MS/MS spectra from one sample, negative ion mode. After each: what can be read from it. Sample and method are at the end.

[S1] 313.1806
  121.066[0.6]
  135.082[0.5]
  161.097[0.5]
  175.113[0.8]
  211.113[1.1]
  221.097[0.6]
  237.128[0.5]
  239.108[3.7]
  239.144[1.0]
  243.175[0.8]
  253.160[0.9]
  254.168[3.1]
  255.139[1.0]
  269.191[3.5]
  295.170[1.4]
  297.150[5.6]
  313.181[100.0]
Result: Composition C20H25O3-; not identified further.
Peak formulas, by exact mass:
  m/z 313.181 precursor
  m/z 297.150 C19H21O3- loss of CH4
  m/z 295.170 C20H23O2- loss of H2O
  m/z 269.191 C19H25O- loss of CO2
  m/z 255.139 C17H19O2- loss of C3H6O
  m/z 254.168 C18H22O-•
  m/z 253.160 C18H21O- loss of C2H4O2
  m/z 243.175 C17H23O- loss of C3H2O2
  m/z 239.144 C17H19O- loss of C3H6O2
  m/z 239.108 C16H15O2- loss of C4H10O
  m/z 237.128 C17H17O- loss of C3H8O2
  m/z 211.113 C15H15O-
  m/z 175.113 C12H15O-
  m/z 161.097 C11H13O-
  m/z 135.082 C9H11O-
  m/z 121.066 C8H9O-

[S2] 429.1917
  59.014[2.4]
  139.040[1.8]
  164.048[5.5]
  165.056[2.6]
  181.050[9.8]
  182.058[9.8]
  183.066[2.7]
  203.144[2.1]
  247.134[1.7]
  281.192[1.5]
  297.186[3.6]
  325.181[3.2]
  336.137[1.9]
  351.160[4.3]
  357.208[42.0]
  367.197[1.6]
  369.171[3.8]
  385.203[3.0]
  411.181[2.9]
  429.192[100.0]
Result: Composition C24H29O7-; not identified further.
Peak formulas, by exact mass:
  m/z 429.192 precursor
  m/z 411.181 C24H27O6- loss of H2O
  m/z 385.203 C23H29O5- loss of CO2
  m/z 369.171 C22H25O5- loss of C2H4O2
  m/z 357.208 C22H29O4- loss of C2O3
  m/z 351.160 C22H23O4- loss of C2H6O3
  m/z 325.181 C21H25O3-
  m/z 297.186 C20H25O2-
  m/z 203.144 C14H19O-
  m/z 183.066 C9H11O4-
  m/z 182.058 C9H10O4-•
  m/z 181.050 C9H9O4-
  m/z 165.056 C9H9O3-
  m/z 164.048 C9H8O3-•
  m/z 139.040 C7H7O3-
  m/z 59.014 C2H3O2-

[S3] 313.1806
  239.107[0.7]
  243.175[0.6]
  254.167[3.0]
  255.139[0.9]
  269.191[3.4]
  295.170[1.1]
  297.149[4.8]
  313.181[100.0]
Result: Composition C20H25O3-; not identified further.
Peak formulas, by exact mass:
  m/z 313.181 precursor
  m/z 297.149 C19H21O3- loss of CH4
  m/z 295.170 C20H23O2- loss of H2O
  m/z 269.191 C19H25O- loss of CO2
  m/z 255.139 C17H19O2- loss of C3H6O
  m/z 254.167 C18H22O-•
  m/z 243.175 C17H23O- loss of C3H2O2
  m/z 239.107 C16H15O2- loss of C4H10O

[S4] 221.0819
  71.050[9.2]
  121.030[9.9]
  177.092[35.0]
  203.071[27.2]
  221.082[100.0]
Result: C12H13O4-; most likely C12H14O4 as [M-H]-. No structure assigned.
Peak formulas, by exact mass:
  m/z 221.082 precursor
  m/z 203.071 C12H11O3- loss of H2O
  m/z 177.092 C11H13O2- loss of CO2
  m/z 121.030 C7H5O2-
  m/z 71.050 C4H7O-

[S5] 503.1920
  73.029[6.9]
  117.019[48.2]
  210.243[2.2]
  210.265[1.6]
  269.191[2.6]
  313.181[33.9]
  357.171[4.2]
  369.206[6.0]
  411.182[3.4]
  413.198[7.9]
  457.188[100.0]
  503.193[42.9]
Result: Composition C26H31O10-; not identified further.
Peak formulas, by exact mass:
  m/z 503.193 precursor
  m/z 457.188 C25H29O8- loss of CH2O2
  m/z 413.198 C24H29O6- loss of C2H2O4
  m/z 369.206 C23H29O4-
  m/z 357.171 C21H25O5-
  m/z 313.181 C20H25O3-
  m/z 117.019 C4H5O4-
  m/z 73.029 C3H5O2-

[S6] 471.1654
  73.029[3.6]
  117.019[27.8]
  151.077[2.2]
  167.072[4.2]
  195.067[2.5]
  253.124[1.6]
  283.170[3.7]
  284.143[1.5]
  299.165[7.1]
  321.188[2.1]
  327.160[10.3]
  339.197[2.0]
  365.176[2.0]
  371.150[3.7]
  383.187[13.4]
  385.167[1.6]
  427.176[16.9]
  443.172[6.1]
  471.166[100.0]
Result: Composition C25H27O9-; not identified further.
Peak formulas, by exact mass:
  m/z 471.166 precursor
  m/z 443.172 C24H27O8- loss of CO
  m/z 427.176 C24H27O7- loss of CO2
  m/z 385.167 C22H25O6- loss of C3H2O3
  m/z 383.187 C23H27O5- loss of C2O4
  m/z 371.150 C21H23O6-
  m/z 365.176 C23H25O4-
  m/z 339.197 C22H27O3-
  m/z 327.160 C20H23O4-
  m/z 299.165 C19H23O3-
  m/z 283.170 C19H23O2-
  m/z 253.124 C17H17O2-
  m/z 195.067 C10H11O4-
  m/z 167.072 C9H11O3-
  m/z 151.077 C9H11O2-
  m/z 117.019 C4H5O4-
  m/z 73.029 C3H5O2-

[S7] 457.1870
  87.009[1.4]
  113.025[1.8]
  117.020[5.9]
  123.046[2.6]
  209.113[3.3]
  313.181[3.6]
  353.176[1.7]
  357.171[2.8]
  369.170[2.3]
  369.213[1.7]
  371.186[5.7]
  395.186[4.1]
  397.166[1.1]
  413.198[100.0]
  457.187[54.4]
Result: Composition C25H29O8-; not identified further.
Peak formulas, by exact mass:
  m/z 457.187 precursor
  m/z 413.198 C24H29O6- loss of CO2
  m/z 395.186 C24H27O5- loss of CH2O3
  m/z 371.186 C22H27O5- loss of C3H2O3
  m/z 117.020 C4H5O4-

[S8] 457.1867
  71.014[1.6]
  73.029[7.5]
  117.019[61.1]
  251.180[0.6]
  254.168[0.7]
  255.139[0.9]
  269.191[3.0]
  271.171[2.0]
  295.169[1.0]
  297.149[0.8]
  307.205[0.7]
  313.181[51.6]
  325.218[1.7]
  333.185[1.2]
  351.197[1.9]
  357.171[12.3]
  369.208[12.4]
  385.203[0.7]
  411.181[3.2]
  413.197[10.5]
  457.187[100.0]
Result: Composition C25H29O8-; not identified further.
Peak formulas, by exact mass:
  m/z 457.187 precursor
  m/z 413.197 C24H29O6- loss of CO2
  m/z 411.181 C24H27O6- loss of CH2O2
  m/z 369.208 C23H29O4- loss of C2O4
  m/z 357.171 C21H25O5-
  m/z 313.181 C20H25O3-
  m/z 269.191 C19H25O-
  m/z 117.019 C4H5O4-
  m/z 73.029 C3H5O2-

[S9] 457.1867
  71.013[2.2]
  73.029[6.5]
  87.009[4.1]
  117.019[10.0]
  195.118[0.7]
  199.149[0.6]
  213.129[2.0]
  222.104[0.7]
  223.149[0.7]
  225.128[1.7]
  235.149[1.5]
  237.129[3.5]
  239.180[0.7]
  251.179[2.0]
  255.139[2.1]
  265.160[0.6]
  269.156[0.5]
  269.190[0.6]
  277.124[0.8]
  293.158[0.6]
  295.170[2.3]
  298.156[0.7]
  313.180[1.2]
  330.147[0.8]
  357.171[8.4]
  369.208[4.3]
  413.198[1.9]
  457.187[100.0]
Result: Composition C25H29O8-; not identified further.
Peak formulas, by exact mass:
  m/z 457.187 precursor
  m/z 413.198 C24H29O6- loss of CO2
  m/z 369.208 C23H29O4- loss of C2O4
  m/z 357.171 C21H25O5-
  m/z 313.180 C20H25O3-
  m/z 295.170 C20H23O2-
  m/z 277.124 C19H17O2-
  m/z 269.190 C19H25O-
  m/z 269.156 C18H21O2-
  m/z 265.160 C19H21O-
  m/z 255.139 C17H19O2-
  m/z 239.180 C18H23-
  m/z 237.129 C17H17O-
  m/z 235.149 C18H19-
  m/z 225.128 C16H17O-
  m/z 223.149 C17H19-
  m/z 213.129 C15H17O-
  m/z 199.149 C15H19-
  m/z 195.118 C15H15-
  m/z 117.019 C4H5O4-
  m/z 87.009 C3H3O3-
  m/z 73.029 C3H5O2-
  m/z 71.013 C3H3O2-

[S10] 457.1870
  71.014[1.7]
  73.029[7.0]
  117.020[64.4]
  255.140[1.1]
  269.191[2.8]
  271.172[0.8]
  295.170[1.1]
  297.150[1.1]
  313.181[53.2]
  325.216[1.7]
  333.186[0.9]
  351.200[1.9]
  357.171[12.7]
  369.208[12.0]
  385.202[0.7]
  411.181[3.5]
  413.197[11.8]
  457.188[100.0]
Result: Composition C25H29O8-; not identified further.
Peak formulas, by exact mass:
  m/z 457.188 precursor
  m/z 413.197 C24H29O6- loss of CO2
  m/z 411.181 C24H27O6- loss of CH2O2
  m/z 369.208 C23H29O4- loss of C2O4
  m/z 357.171 C21H25O5-
  m/z 313.181 C20H25O3-
  m/z 269.191 C19H25O-
  m/z 117.020 C4H5O4-
  m/z 73.029 C3H5O2-

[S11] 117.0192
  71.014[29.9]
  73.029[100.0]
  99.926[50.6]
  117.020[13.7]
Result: Composition C4H5O4-; not identified further.
Peak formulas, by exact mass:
  m/z 117.020 precursor
  m/z 73.029 C3H5O2- loss of CO2
  m/z 71.014 C3H3O2- loss of CH2O2

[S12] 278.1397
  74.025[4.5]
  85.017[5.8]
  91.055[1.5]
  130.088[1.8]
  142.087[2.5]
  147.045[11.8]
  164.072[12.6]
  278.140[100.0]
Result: C15H20NO4-; most likely C15H21NO4 as [M-H]-. No structure assigned. Likely class: Carboxylic acids and derivatives.
Peak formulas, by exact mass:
  m/z 278.140 precursor
  m/z 164.072 C9H10NO2-
  m/z 147.045 C9H7O2-
  m/z 142.087 C7H12NO2-
  m/z 130.088 C6H12NO2-
  m/z 91.055 C7H7-
  m/z 74.025 C2H4NO2-
Chance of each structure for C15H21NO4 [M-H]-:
  CC(C)(C)OCC(=O)NC(Cc1ccccc1)C(=O)O: 0.15
  CC(C)CC(O)C(=O)NC(Cc1ccccc1)C(=O)O: 0.09
  2-[(2-butoxyacetyl)amino]-3-phenylpropanoic acid, CCCCOCC(=O)NC(Cc1ccccc1)C(=O)O: 0.04
  not listed: 0.72
